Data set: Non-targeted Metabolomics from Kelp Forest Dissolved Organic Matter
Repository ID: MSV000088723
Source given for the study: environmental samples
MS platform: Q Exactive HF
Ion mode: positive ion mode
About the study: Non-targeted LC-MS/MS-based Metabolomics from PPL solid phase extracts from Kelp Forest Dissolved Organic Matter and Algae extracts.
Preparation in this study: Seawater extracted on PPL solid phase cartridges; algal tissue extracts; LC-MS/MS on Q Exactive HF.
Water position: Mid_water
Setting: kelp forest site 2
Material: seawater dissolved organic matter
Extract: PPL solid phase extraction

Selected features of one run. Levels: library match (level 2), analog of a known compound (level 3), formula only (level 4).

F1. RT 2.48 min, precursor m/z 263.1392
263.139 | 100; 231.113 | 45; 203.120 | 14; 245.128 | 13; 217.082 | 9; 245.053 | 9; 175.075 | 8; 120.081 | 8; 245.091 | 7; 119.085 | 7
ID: Composition C14H19N2O3+; not identified further. Estimated probability 0.98.
Annotated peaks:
- 119.085 C9H11+
- 120.081 C8H10N+
- 175.075 C11H11O2+
- 231.113 C13H15N2O2+
- 263.139 C14H19N2O3+ precursor

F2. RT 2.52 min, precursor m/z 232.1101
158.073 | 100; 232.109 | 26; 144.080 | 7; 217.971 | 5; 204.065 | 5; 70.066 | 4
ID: No confident match or formula.

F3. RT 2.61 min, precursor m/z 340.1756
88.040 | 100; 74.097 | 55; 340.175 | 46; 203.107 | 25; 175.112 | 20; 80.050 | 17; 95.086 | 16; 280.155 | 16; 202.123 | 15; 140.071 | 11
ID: Composition C17H26NO6+; not identified further. Estimated probability 0.99.
Annotated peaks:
- 74.097 C4H12N+
- 80.050 C5H6N+
- 88.040 C3H6NO2+
- 95.086 C7H11+
- 140.071 C7H10NO2+
- 175.112 C12H15O+
- 202.123 C13H16NO+
- 203.107 C13H15O2+
- 280.155 C15H22NO4+
- 340.175 C17H26NO6+ precursor

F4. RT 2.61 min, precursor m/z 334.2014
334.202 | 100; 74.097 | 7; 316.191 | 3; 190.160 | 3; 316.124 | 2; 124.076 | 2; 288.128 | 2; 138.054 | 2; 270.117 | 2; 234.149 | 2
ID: Composition C19H28NO4+; not identified further. Estimated probability 0.98.
Annotated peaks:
- 74.097 C4H12N+
- 124.076 C7H10NO+
- 138.054 C7H8NO2+
- 190.160 C13H20N+
- 234.149 C14H20NO2+
- 316.191 C19H26NO3+
- 334.202 C19H28NO4+ precursor

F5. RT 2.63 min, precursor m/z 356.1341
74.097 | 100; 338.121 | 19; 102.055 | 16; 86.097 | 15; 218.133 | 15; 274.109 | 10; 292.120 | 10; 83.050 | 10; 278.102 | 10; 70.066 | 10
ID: Likely formula C16H21NO8 ([M+H]+, ion C16H22NO8+). Estimated probability 0.91.
Annotated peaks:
- 70.066 C4H8N+
- 74.097 C4H12N+
- 83.050 C5H7O+
- 86.097 C5H12N+
- 102.055 C4H8NO2+
- 274.109 C15H16NO4+
- 292.120 C15H18NO5+

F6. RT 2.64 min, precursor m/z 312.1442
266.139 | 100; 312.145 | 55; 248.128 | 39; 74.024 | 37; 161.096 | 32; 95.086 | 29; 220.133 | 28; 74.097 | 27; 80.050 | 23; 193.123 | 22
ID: [M+H]+, C15H21NO6, C(=O)(O)C(C)C=CC=C(C)C1CNC(C(=O)O)C1CC(=O)O, 3-Pyrrolidineacetic acid, 2-carboxy-4-[(1Z,3E,5R)-5-carboxy-1-methyl-1,3-hexadien-1-yl]-, (2S,3S,4S)- [level 2]. Belongs to Carboxylic acids and derivatives.
Annotated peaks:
- 74.024 C2H4NO2+
- 80.050 C5H6N+
- 95.086 C7H11+
- 161.096 C11H13O+
- 193.123 C12H17O2+
- 220.133 C13H18NO2+
- 248.128 C14H18NO3+
- 266.139 C14H20NO4+
- 312.145 C15H22NO6+ precursor

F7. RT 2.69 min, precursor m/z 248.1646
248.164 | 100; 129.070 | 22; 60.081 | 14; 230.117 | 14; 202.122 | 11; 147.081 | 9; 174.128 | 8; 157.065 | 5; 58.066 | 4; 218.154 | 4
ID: Composition C15H22NO2+; not identified further. Estimated probability 0.98.
Annotated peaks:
- 58.066 C3H8N+
- 60.081 C3H10N+
- 129.070 C10H9+
- 147.081 C10H11O+
- 174.128 C12H16N+
- 202.122 C13H16NO+
- 218.154 C14H20NO+
- 248.164 C15H22NO2+ precursor

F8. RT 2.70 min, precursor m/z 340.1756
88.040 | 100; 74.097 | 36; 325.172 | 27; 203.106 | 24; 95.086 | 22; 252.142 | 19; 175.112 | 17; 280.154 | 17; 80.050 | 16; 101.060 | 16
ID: Composition C17H26NO6+; not identified further. Estimated probability 0.99.
Annotated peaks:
- 74.097 C4H12N+
- 80.050 C5H6N+
- 88.040 C3H6NO2+
- 95.086 C7H11+
- 101.060 C5H9O2+
- 175.112 C12H15O+

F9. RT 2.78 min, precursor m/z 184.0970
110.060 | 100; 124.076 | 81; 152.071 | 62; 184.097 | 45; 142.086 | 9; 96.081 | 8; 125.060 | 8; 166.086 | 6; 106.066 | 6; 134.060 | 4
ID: Composition C9H14NO3+; not identified further. Estimated probability 1.00.
Annotated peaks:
- 96.081 C6H10N+
- 106.066 C7H8N+
- 110.060 C6H8NO+
- 124.076 C7H10NO+
- 125.060 C7H9O2+
- 134.060 C8H8NO+
- 142.086 C7H12NO2+
- 152.071 C8H10NO2+
- 166.086 C9H12NO2+
- 184.097 C9H14NO3+ precursor

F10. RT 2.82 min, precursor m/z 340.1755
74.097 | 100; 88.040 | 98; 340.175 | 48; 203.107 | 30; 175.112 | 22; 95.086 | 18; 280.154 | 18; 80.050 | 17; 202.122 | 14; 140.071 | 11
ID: Composition C17H26NO6+; not identified further. Estimated probability 0.99.
Annotated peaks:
- 74.097 C4H12N+
- 80.050 C5H6N+
- 88.040 C3H6NO2+
- 95.086 C7H11+
- 140.071 C7H10NO2+
- 175.112 C12H15O+
- 202.122 C13H16NO+
- 203.107 C13H15O2+
- 340.175 C17H26NO6+ precursor

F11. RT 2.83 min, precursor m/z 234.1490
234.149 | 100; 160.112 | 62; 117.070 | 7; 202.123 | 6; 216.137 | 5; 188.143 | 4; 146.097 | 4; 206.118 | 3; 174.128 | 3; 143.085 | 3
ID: Composition C14H20NO2+; not identified further. Estimated probability 1.00.
Annotated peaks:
- 117.070 C9H9+
- 143.085 C11H11+
- 146.097 C10H12N+
- 160.112 C11H14N+
- 174.128 C12H16N+
- 188.143 C13H18N+
- 202.123 C13H16NO+
- 206.118 C12H16NO2+
- 234.149 C14H20NO2+ precursor

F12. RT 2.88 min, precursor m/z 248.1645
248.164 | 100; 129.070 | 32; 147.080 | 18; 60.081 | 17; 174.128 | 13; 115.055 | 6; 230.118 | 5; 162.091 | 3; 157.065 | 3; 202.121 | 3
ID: Composition C15H22NO2+; not identified further. Estimated probability 0.99.
Annotated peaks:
- 60.081 C3H10N+
- 115.055 C9H7+
- 129.070 C10H9+
- 147.080 C10H11O+
- 174.128 C12H16N+
- 248.164 C15H22NO2+ precursor

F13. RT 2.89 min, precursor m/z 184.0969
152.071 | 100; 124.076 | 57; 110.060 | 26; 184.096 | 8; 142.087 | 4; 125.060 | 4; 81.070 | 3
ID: Likely formula C9H13NO3 ([M+H]+, ion C9H14NO3+). Estimated probability 0.82.
Annotated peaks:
- 110.060 C6H8NO+
- 124.076 C7H10NO+
- 142.087 C7H12NO2+
- 152.071 C8H10NO2+
- 184.096 C9H14NO3+ precursor

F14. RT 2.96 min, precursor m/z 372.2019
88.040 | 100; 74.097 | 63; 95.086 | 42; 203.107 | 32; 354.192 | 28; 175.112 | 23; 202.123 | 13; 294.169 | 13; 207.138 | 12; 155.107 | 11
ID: Tentative composition C18H30NO7+. Estimated probability 0.90.
Annotated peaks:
- 74.097 C4H12N+
- 88.040 C3H6NO2+
- 95.086 C7H11+
- 155.107 C9H15O2+
- 175.112 C12H15O+
- 202.123 C13H16NO+
- 203.107 C13H15O2+
- 207.138 C13H19O2+
- 354.192 C18H28NO6+

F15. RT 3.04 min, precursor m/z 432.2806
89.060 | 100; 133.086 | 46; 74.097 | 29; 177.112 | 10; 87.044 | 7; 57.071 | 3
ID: Composition C18H42NO10+; not identified further. Likely class: Organooxygen compounds. Estimated probability 1.00.
Annotated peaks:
- 87.044 C4H7O2+
- 89.060 C4H9O2+
- 133.086 C6H13O3+
- 177.112 C8H17O4+

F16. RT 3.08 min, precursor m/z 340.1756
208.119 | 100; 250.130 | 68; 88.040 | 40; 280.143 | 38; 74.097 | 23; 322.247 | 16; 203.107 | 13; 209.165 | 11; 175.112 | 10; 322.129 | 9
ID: Composition C17H26NO6+; not identified further. Estimated probability 0.99.
Annotated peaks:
- 74.097 C4H12N+
- 88.040 C3H6NO2+
- 175.112 C12H15O+
- 203.107 C13H15O2+
- 208.119 C8H18NO5+
- 250.130 C10H20NO6+

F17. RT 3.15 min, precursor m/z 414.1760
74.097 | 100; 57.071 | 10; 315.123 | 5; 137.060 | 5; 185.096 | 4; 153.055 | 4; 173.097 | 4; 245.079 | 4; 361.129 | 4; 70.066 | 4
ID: Composition C19H28NO9+; not identified further. Estimated probability 0.92.
Annotated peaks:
- 57.071 C4H9+
- 137.060 C8H9O2+
- 153.055 C8H9O3+
- 173.097 C12H13O+
- 315.123 C18H19O5+
- 361.129 C19H21O7+

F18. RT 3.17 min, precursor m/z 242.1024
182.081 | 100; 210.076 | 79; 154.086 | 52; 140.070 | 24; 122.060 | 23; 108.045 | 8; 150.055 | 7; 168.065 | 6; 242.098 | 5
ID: Likely formula C11H15NO5 ([M+H]+, ion C11H16NO5+). Estimated probability 0.91.
Annotated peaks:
- 108.045 C6H6NO+
- 122.060 C7H8NO+
- 140.070 C7H10NO2+
- 150.055 C8H8NO2+
- 154.086 C8H12NO2+
- 182.081 C9H12NO3+
- 210.076 C10H12NO4+

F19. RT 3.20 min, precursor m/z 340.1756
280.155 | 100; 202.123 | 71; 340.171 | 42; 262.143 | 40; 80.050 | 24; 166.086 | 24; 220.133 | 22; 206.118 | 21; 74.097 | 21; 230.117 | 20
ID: Likely formula C17H25NO6 ([M+H]+, ion C17H26NO6+). Likely class: Carboxylic acids and derivatives. Estimated probability 0.92.
Annotated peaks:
- 74.097 C4H12N+
- 80.050 C5H6N+
- 166.086 C9H12NO2+
- 202.123 C13H16NO+
- 206.118 C12H16NO2+
- 220.133 C13H18NO2+
- 230.117 C14H16NO2+
- 280.155 C15H22NO4+

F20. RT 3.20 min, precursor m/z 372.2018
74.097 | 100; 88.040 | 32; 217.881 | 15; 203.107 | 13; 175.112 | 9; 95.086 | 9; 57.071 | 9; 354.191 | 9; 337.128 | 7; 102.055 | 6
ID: Tentative composition C18H30NO7+. Estimated probability 0.90.
Annotated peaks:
- 57.071 C4H9+
- 74.097 C4H12N+
- 88.040 C3H6NO2+
- 95.086 C7H11+
- 102.055 C4H8NO2+
- 175.112 C12H15O+
- 203.107 C13H15O2+

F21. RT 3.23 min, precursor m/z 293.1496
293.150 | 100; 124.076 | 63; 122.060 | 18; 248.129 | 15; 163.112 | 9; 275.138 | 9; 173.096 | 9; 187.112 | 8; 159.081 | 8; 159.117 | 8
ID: Tentative composition C15H21N2O4+. Estimated probability 0.84.
Annotated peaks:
- 122.060 C7H8NO+
- 124.076 C7H10NO+
- 159.081 C11H11O+
- 159.117 C12H15+
- 163.112 C11H15O+
- 173.096 C12H13O+
- 187.112 C13H15O+
- 248.129 C14H18NO3+
- 293.150 C15H21N2O4+ precursor

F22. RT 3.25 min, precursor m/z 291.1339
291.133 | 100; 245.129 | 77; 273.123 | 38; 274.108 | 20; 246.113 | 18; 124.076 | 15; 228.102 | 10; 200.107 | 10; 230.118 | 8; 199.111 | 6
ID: Composition C15H19N2O4+; not identified further. Estimated probability 0.99.
Annotated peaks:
- 124.076 C7H10NO+
- 200.107 C13H14NO+
- 228.102 C14H14NO2+
- 230.118 C14H16NO2+
- 245.129 C14H17N2O2+
- 246.113 C14H16NO3+
- 273.123 C15H17N2O3+
- 274.108 C15H16NO4+
- 291.133 C15H19N2O4+ precursor

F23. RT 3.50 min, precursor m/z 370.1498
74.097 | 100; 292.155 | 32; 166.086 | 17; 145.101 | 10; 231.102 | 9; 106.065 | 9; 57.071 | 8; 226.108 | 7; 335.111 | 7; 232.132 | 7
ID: Tentative composition C17H24NO8+. Estimated probability 0.80.
Annotated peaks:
- 57.071 C4H9+
- 74.097 C4H12N+
- 106.065 C7H8N+
- 145.101 C11H13+
- 166.086 C9H12NO2+
- 226.108 C11H16NO4+
- 231.102 C14H15O3+
- 292.155 C16H22NO4+

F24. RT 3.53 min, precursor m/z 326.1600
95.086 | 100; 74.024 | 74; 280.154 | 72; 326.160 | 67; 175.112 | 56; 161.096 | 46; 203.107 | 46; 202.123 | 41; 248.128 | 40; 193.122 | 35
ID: Likely formula C16H23NO6 ([M+H]+, ion C16H24NO6+). Likely class: Carboxylic acids and derivatives. Estimated probability 0.96.
Annotated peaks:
- 74.024 C2H4NO2+
- 95.086 C7H11+
- 161.096 C11H13O+
- 175.112 C12H15O+
- 193.122 C12H17O2+
- 202.123 C13H16NO+
- 203.107 C13H15O2+
- 248.128 C14H18NO3+
- 280.154 C15H22NO4+
- 326.160 C16H24NO6+ precursor
Ranked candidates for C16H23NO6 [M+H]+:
- COC(=O)C(C)C=CC=C(C)C1CNC(C(=O)O)C1CC(=O)O (in silico): 8%
- CC(=CC=CC(C)(C)C(=O)O)C1CNC(C(=O)O)C1CC(=O)O: 4%
- COC(=O)C1NCC(C(C)=CC=CC(C)C(=O)O)C1CC(=O)O (in silico): 3%
- COC(=O)CC1C(C(C)=CC=CC(C)C(=O)O)CNC1C(=O)O (in silico): 3%
- none of these: 82%

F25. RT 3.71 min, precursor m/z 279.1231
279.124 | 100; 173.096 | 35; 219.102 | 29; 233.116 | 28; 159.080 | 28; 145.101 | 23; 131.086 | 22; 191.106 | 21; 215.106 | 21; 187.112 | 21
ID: Composition C15H19O5+; not identified further. Estimated probability 1.00.
Annotated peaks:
- 131.086 C10H11+
- 145.101 C11H13+
- 159.080 C11H11O+
- 173.096 C12H13O+
- 187.112 C13H15O+
- 219.102 C13H15O3+
- 279.124 C15H19O5+ precursor

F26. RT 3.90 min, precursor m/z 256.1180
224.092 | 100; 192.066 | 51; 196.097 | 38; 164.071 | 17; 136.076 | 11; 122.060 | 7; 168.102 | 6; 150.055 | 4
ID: Composition C12H18NO5+; not identified further. Estimated probability 1.00.
Annotated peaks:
- 122.060 C7H8NO+
- 136.076 C8H10NO+
- 150.055 C8H8NO2+
- 164.071 C9H10NO2+
- 168.102 C9H14NO2+
- 192.066 C10H10NO3+
- 196.097 C10H14NO3+
- 224.092 C11H14NO4+

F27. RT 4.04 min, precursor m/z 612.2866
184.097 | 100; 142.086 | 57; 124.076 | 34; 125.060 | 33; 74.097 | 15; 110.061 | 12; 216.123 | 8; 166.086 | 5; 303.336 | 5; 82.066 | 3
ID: Level 4: C26H46NO15+.
Annotated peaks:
- 125.060 C7H9O2+
- 166.086 C9H12NO2+
- 184.097 C9H14NO3+
- 216.123 C10H18NO4+

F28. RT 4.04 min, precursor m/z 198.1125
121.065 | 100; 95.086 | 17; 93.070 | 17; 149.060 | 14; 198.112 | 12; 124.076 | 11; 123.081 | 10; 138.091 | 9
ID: Composition C10H16NO3+; not identified further. Estimated probability 0.99.
Annotated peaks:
- 93.070 C7H9+
- 95.086 C7H11+
- 121.065 C8H9O+
- 123.081 C8H11O+
- 124.076 C7H10NO+
- 138.091 C8H12NO+
- 149.060 C9H9O2+
- 198.112 C10H16NO3+ precursor

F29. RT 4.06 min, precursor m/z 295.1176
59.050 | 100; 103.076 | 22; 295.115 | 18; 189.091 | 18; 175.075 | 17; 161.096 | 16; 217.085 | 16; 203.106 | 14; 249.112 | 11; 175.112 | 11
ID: Likely formula C15H18O6 ([M+H]+, ion C15H19O6+). Estimated probability 0.93.
Annotated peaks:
- 59.050 C3H7O+
- 103.076 C5H11O2+
- 161.096 C11H13O+
- 175.075 C11H11O2+
- 175.112 C12H15O+
- 189.091 C12H13O2+
- 249.112 C14H17O4+
Ranked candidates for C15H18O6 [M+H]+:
- Merrilactone A, CC12OC3C4(C)C(=O)OCC4(C)C4(CC1O)OC(=O)CC324: 10%
- none of these: 90%

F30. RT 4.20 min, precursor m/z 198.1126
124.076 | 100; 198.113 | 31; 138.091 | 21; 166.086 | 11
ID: Likely formula C10H15NO3 ([M+H]+, ion C10H16NO3+). Estimated probability 0.73.
Annotated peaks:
- 124.076 C7H10NO+
- 138.091 C8H12NO+
- 166.086 C9H12NO2+
- 198.113 C10H16NO3+ precursor

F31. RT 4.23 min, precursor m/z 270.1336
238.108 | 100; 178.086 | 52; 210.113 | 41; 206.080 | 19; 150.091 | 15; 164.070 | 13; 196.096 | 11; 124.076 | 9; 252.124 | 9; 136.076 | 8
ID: Composition C13H20NO5+; not identified further. Estimated probability 1.00.
Annotated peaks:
- 124.076 C7H10NO+
- 136.076 C8H10NO+
- 150.091 C9H12NO+
- 178.086 C10H12NO2+
- 210.113 C11H16NO3+
- 238.108 C12H16NO4+
- 252.124 C13H18NO4+

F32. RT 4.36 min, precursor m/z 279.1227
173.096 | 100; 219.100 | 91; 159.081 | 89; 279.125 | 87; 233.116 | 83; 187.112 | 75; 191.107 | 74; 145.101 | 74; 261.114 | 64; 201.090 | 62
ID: Composition C15H19O5+; not identified further. Estimated probability 1.00.
Annotated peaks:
- 145.101 C11H13+
- 159.081 C11H11O+
- 173.096 C12H13O+
- 187.112 C13H15O+
- 191.107 C12H15O2+
- 261.114 C15H17O4+
- 279.125 C15H19O5+ precursor

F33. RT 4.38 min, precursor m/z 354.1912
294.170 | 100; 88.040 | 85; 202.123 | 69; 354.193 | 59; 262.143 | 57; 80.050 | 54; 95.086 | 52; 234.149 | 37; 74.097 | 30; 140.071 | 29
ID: Likely formula C18H27NO6 ([M+H]+, ion C18H28NO6+). Estimated probability 0.96.
Annotated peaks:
- 74.097 C4H12N+
- 80.050 C5H6N+
- 88.040 C3H6NO2+
- 95.086 C7H11+
- 140.071 C7H10NO2+
- 202.123 C13H16NO+
- 234.149 C14H20NO2+
- 294.170 C16H24NO4+
- 354.193 C18H28NO6+ precursor
Ranked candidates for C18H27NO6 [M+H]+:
- COC(=O)CC1C(C(C)=CC=CC(C)C(=O)OC)CNC1C(=O)OC (in silico): 14%
- none of these: 86%

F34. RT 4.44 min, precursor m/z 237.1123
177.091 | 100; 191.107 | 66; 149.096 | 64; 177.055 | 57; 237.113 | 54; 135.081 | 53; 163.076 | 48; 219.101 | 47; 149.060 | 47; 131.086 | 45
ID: Composition C13H17O4+; not identified further. Estimated probability 1.00.
Annotated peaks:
- 131.086 C10H11+
- 135.081 C9H11O+
- 149.060 C9H9O2+
- 149.096 C10H13O+
- 163.076 C10H11O2+
- 177.055 C10H9O3+
- 177.091 C11H13O2+
- 191.107 C12H15O2+
- 237.113 C13H17O4+ precursor

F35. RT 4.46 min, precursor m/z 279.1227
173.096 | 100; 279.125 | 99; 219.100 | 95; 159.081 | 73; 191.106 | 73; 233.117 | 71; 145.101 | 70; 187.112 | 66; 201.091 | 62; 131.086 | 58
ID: Composition C15H19O5+; not identified further. Estimated probability 1.00.
Annotated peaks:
- 131.086 C10H11+
- 145.101 C11H13+
- 159.081 C11H11O+
- 173.096 C12H13O+
- 187.112 C13H15O+
- 191.106 C12H15O2+
- 201.091 C13H13O2+
- 279.125 C15H19O5+ precursor

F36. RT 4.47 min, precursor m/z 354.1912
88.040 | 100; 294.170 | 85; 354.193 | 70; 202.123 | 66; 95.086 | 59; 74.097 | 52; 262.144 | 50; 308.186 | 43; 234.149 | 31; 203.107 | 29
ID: Likely formula C18H27NO6 ([M+H]+, ion C18H28NO6+). Estimated probability 0.93.
Annotated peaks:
- 74.097 C4H12N+
- 88.040 C3H6NO2+
- 95.086 C7H11+
- 202.123 C13H16NO+
- 203.107 C13H15O2+
- 234.149 C14H20NO2+
- 262.144 C15H20NO3+
- 308.186 C17H26NO4+
- 354.193 C18H28NO6+ precursor
Ranked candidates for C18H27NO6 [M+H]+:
- COC(=O)CC1C(C(C)=CC=CC(C)C(=O)OC)CNC1C(=O)OC (in silico): 14%
- none of these: 86%

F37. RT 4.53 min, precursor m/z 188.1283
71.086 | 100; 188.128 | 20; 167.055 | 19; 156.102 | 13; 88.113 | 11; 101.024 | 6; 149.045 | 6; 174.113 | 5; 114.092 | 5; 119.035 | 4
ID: Likely formula C9H17NO3 ([M+H]+, ion C9H18NO3+). Estimated probability 0.94.
Annotated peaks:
- 71.086 C5H11+
- 88.113 C5H14N+
- 101.024 C4H5O3+
- 114.092 C6H12NO+
- 156.102 C8H14NO2+
- 174.113 C8H16NO3+
- 188.128 C9H18NO3+ precursor

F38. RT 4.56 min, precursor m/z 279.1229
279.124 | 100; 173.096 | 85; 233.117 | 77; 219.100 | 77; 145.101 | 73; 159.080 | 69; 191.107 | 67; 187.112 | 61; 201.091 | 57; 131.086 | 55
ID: Composition C15H19O5+; not identified further. Estimated probability 1.00.
Annotated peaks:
- 131.086 C10H11+
- 145.101 C11H13+
- 159.080 C11H11O+
- 173.096 C12H13O+
- 187.112 C13H15O+
- 191.107 C12H15O2+
- 233.117 C14H17O3+
- 279.124 C15H19O5+ precursor
